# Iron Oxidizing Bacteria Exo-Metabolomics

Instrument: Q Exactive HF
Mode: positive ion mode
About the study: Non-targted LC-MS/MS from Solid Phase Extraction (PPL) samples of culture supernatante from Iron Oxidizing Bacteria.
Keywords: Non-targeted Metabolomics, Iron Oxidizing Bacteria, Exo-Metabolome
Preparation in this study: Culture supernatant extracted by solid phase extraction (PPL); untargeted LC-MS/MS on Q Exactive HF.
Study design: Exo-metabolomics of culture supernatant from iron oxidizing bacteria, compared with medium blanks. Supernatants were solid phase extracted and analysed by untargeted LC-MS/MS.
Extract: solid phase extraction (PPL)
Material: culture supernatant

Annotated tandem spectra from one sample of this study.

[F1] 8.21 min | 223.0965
strong (>30%): 149.023 [C8H5O3+]
medium (5-30%): 95.086 [C7H11+] 177.055 [C10H9O3+] 181.122
weak (<5%): 81.070 [C6H9+] 107.086 [C8H11+] 121.101 [C9H13+] 135.081 [C9H11O+] 195.115
Call: The ion is C12H15O4+. Confidence 1.00.

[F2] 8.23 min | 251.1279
strong (>30%): 135.044 [C8H7O2+] 205.122 [C13H17O2+] 251.128 [precursor]
medium (5-30%): 57.071 [C4H9+] 71.086 [C5H11+] 99.081 [C6H11O+] 107.050 [C7H7O+] 121.065 [C8H9O+] 149.060 [C9H9O2+] 181.050 [C9H9O4+]
Call: Likely formula C14H18O4 ([M+H]+, ion C14H19O4+). Confidence 0.87.

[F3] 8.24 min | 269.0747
strong (>30%): 106.949 [C2H4Br+]
medium (5-30%): 55.055 [C4H7+] 57.071 [C4H9+] 89.060 [C4H9O2+] 150.975 [C4H8BrO+] 223.131 251.126
weak (<5%): 101.097 [C6H13O+]
Call: Likely formula C10H21BrO3 ([M+H]+, ion C10H22BrO3+). Likely class: Organooxygen compounds. Confidence 1.00.
Candidates for C10H21BrO3 [M+H]+, with the chance of each: 1-[2-[2-(2-bromoethoxy)ethoxy]ethoxy]butane, CCCCOCCOCCOCCBr (0.41); not listed (0.59)

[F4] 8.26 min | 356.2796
strong (>30%): 72.045 [C3H6NO+] 74.097 [C4H12N+] 151.112 [C10H15O+] 222.185 [C14H24NO+] 320.258 [C20H34NO2+]
medium (5-30%): 57.071 [C4H9+] 67.055 [C5H7+] 69.071 [C5H9+] 71.086 [C5H11+] 81.070 [C6H9+] 85.101 [C6H13+] 93.070 [C7H9+] 95.050 [C6H7O+] 95.086 [C7H11+] 99.081 [C6H11O+] 105.037 107.086 [C8H11+] 109.102 [C8H13+] 114.092 [C6H12NO+] 119.086 [C9H11+] 128.107 [C7H14NO+] 133.101 [C10H13+] 135.117 [C10H15+] 141.127 [C9H17O+] 159.117 [C12H15+] 161.096 [C11H13O+] 177.128 [C12H17O+] 182.154 [C11H20NO+] 206.154 208.169 212.165 [C12H22NO2+] 215.180 238.180 [C14H24NO2+] 257.191 [C18H25O+] 275.201 [C18H27O2+] 302.249 [C20H32NO+]
Call: Likely formula C20H37NO4 ([M+H]+, ion C20H38NO4+). Confidence 0.86.

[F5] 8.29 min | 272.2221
strong (>30%): 130.159 [C8H20N+] 226.217 [C14H28NO+] 254.211 [C15H28NO2+]
medium (5-30%): 57.071 [C4H9+] 69.071 [C5H9+] 125.060 [C7H9O2+] 212.201 [C13H26NO+]
weak (<5%): 272.223 [precursor]
Call: Likely formula C15H29NO3 ([M+H]+, ion C15H30NO3+). Likely class: Fatty Acyls. Confidence 0.99.
Candidates for C15H29NO3 [M+H]+, with the chance of each: 7-(octylamino)-7-oxoheptanoic acid, CCCCCCCCNC(=O)CCCCCC(=O)O (0.10); CCCCN(CCCC)C(=O)CCCCCC(=O)O (in silico) (0.09); not listed (0.81)

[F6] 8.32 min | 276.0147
strong (>30%): 166.986 [C7H5NS2+•] 276.015 [precursor]
medium (5-30%): 109.029 [C6H5O2+] 141.001 [C6H5O2S+] 165.978 [C7H4NS2+] 167.994 [C7H6NS2+] 243.035 [C13H9NO2S+•] 248.020 [C12H10NOS2+]
weak (<5%): 53.039 [C4H5+] 69.070 72.045 81.070 93.070 95.086 97.011 [C5H5S+] 107.086 119.085 121.101 128.053 129.056 133.101 135.117 136.022 [C7H6NS+] 147.117 160.076 176.107 179.994 [C8H6NS2+] 186.038 [C11H8NS+] 187.045 215.040 [C12H9NOS+•] 216.047 230.009 [C12H8NS2+] 234.004 [C11H8NOS2+] 242.027 [C13H8NO2S+] 258.005 [C13H8NOS2+] 259.206
Call: Likely formula C13H9NO2S2 ([M+H]+, ion C13H10NO2S2+). Likely class: Benzothiazoles. Confidence 0.91.

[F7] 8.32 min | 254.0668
strong (>30%): 167.994 [C7H6NS2+]
medium (5-30%): 69.071 [C5H9+] 208.025 [C10H10NS2+] 236.020
Call: Likely formula C12H15NOS2 ([M+H]+, ion C12H16NOS2+). Likely class: Benzothiazoles. Confidence 0.94.
Candidates for C12H15NOS2 [M+H]+, with the chance of each: 4-(1,3-benzothiazol-2-ylsulfanyl)-2-methylbutan-2-ol, CC(C)(O)CCSc1nc2ccccc2s1 (0.14); not listed (0.86)

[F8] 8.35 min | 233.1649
strong (>30%): 108.081 [C7H10N+] 134.060 [C8H8NO+] 151.087 [C8H11N2O+] 233.166 [precursor]
medium (5-30%): 83.086 [C6H11+] 92.050 [C6H6N+] 93.058 106.065 [C7H8N+]
weak (<5%): 55.055 [C4H7+] 95.050 [C6H7O+]
Call: Likely formula C14H20N2O ([M+H]+, ion C14H21N2O+). Confidence 0.96.
